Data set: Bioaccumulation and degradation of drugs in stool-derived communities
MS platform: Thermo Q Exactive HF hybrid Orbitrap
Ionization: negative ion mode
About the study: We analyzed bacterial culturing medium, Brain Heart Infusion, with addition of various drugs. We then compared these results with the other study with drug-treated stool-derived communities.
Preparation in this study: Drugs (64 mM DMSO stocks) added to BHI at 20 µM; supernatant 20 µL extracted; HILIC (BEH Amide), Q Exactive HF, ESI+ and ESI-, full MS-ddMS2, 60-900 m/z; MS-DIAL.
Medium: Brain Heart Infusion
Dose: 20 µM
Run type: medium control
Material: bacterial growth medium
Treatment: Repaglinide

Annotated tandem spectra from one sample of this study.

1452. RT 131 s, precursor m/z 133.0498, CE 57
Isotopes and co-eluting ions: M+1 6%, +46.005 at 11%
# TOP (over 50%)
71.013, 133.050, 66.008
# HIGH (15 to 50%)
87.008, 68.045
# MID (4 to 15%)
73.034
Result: Fragment formulas: 87.008 C3H3O3-, 71.013 C3H3O2-. The ion is C5H9O4-.

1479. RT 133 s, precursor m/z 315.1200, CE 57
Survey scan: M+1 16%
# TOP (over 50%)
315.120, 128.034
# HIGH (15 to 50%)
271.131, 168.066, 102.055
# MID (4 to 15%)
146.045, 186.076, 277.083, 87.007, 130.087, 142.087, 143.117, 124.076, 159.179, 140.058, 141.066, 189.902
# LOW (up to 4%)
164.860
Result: Main product ions: 168.066 C8H10NO3-, 128.034 C5H6NO3-, 102.055 C4H8NO2-. The ion is C13H19N2O7-. Likely class: Carboxylic acids and derivatives.

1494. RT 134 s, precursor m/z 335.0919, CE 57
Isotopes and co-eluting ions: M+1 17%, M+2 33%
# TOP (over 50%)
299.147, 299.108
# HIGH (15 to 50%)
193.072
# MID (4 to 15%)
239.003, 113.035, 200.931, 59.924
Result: Unassigned.

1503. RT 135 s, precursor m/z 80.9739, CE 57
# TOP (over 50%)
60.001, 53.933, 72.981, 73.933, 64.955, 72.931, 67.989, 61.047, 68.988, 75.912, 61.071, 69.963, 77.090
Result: No annotation.

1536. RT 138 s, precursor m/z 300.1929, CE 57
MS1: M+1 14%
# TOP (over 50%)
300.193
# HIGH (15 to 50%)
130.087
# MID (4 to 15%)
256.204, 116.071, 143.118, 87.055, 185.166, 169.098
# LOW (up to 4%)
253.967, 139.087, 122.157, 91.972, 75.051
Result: Ion C14H26N3O4-, likely [M-H]- of C14H27N3O4; structure open.
Chance of each structure for C14H27N3O4 [M-H]-: Ala-Val-Leu, CC(C)CC(NC(=O)C(NC(=O)C(C)N)C(C)C)C(=O)O 23%; Ala-Val-Ile, CCC(C)C(NC(=O)C(NC(=O)C(C)N)C(C)C)C(=O)O 17%; something else 60%

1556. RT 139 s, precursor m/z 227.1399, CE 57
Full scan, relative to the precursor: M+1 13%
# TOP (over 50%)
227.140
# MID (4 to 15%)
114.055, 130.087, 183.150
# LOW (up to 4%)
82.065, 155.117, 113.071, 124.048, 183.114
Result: Peaks explained: 130.087 C6H12NO2-, 114.055 C5H8NO2-. The ion is C11H19N2O3-. Likely class: Carboxylic acids and derivatives.

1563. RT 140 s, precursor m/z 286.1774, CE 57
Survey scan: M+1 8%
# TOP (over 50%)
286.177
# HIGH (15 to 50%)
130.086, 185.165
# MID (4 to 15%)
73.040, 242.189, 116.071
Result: Ion C13H24N3O4-, likely [M-H]- of C13H25N3O4; structure open.
Chance of each structure for C13H25N3O4 [M-H]-: Gly-Val-Leu, CC(C)CC(NC(=O)C(NC(=O)CN)C(C)C)C(=O)O 5%; Gly-Val-Ile, CCC(C)C(NC(=O)C(NC(=O)CN)C(C)C)C(=O)O 5%; something else 90%

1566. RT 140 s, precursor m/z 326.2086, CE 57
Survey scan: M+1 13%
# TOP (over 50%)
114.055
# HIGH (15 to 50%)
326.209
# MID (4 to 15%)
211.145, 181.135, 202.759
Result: Ion C16H28N3O4-, likely [M-H]- of C16H29N3O4; structure open. Likely class: Carboxylic acids and derivatives.

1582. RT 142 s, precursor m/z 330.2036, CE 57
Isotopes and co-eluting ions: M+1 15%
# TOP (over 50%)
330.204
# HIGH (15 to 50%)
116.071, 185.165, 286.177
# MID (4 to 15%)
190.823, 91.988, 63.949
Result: Ion C15H28N3O5-, likely [M-H]- of C15H29N3O5; structure open.
Chance of each structure for C15H29N3O5 [M-H]-: Thr-Leu-Val, CC(C)CC(NC(=O)C(N)C(C)O)C(=O)NC(C(=O)O)C(C)C 14%; Thr-Ile-Val, CCC(C)C(NC(=O)C(N)C(C)O)C(=O)NC(C(=O)O)C(C)C 13%; something else 73%

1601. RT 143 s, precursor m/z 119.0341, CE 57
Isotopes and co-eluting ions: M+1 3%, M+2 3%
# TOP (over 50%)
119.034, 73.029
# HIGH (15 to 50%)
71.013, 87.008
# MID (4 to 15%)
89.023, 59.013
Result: Fragments: 87.008 C3H3O3-, 73.029 C3H5O2-, 71.013 C3H3O2-. The ion is C4H7O4-.

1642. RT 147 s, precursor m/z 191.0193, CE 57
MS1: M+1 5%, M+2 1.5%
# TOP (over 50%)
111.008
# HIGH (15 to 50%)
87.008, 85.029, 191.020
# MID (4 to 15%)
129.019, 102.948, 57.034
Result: Assigned ions: 129.019 C5H5O4-, 111.008 C5H3O3-, 87.008 C3H3O3-, 85.029 C4H5O2-. [M-H]-, C6H8O7, O=C(O)CC(O)(CC(=O)O)C(=O)O, Citric acid [level 2]. (Organic acids and derivatives / Carboxylic acids and derivatives)

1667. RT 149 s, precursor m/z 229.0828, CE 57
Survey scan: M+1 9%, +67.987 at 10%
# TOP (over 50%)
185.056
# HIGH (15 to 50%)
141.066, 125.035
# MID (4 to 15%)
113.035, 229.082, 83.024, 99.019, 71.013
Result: Ion C9H13N2O5-, likely [M-H]- of C9H14N2O5; structure open.
Chance of each structure for C9H14N2O5 [M-H]-: CC(O)C1NC(=O)C(CCC(=O)O)NC1=O (in silico) 22%; something else 78%
